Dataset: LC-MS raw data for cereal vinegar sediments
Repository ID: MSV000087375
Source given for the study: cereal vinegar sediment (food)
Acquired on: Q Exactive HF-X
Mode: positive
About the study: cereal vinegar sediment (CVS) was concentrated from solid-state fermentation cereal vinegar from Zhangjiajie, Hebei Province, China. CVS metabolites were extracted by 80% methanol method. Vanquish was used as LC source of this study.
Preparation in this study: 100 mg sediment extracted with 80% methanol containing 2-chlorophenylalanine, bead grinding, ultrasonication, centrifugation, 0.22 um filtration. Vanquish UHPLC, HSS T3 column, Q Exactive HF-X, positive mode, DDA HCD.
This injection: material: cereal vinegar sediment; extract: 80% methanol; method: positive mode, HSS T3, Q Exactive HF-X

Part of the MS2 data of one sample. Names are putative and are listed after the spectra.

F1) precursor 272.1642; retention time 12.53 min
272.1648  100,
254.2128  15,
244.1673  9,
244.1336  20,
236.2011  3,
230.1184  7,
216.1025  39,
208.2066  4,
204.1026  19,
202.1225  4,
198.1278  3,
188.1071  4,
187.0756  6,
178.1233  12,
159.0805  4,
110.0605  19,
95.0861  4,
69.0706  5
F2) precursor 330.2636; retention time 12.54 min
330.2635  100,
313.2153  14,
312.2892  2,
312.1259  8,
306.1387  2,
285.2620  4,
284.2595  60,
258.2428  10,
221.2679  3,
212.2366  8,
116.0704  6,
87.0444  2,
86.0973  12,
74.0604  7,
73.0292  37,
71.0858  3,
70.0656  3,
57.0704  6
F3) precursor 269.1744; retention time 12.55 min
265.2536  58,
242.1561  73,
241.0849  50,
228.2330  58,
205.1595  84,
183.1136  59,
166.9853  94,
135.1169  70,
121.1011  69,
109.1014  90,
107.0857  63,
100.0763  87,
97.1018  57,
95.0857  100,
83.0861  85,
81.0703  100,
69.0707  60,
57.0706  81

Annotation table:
F1 (272.1642): Composition C17H22NO2+; not identified further.
Peak assignments: 272.1648: C17H22NO2+ precursor; 244.1336: C15H18NO2+ loss of C2H4; 230.1184: C14H16NO2+ loss of C3H6; 216.1025: C13H14NO2+ loss of C4H8; 204.1026: C12H14NO2+ loss of C5H8; 198.1278: C14H16N+ loss of C3H6O2; 188.1071: C12H14NO+ loss of C5H8O; 187.0756: C12H11O2+ loss of C5H11N; 178.1233: C11H16NO+ loss of C6H6O; 159.0805: C11H11O+; 110.0605: C6H8NO+; 95.0861: C7H11+; 69.0706: C5H9+
F2 (330.2636): Composition C18H36NO4+; not identified further.
Peak assignments: 330.2635: C18H36NO4+ precursor; 284.2595: C17H34NO2+ loss of CH2O2; 116.0704: C5H10NO2+; 86.0973: C5H12N+; 74.0604: C3H8NO+; 73.0292: C3H5O2+; 71.0858: C5H11+; 70.0656: C4H8N+; 57.0704: C4H9+
F3 (269.1744): Composition C15H25O4+; not identified further.
Peak assignments: 205.1595: C14H21O+ loss of CH2O2 + H2O; 135.1169: C10H15+; 121.1011: C9H13+; 109.1014: C8H13+; 107.0857: C8H11+; 97.1018: C7H13+; 95.0857: C7H11+; 83.0861: C6H11+; 81.0703: C6H9+; 69.0707: C5H9+; 57.0706: C4H9+
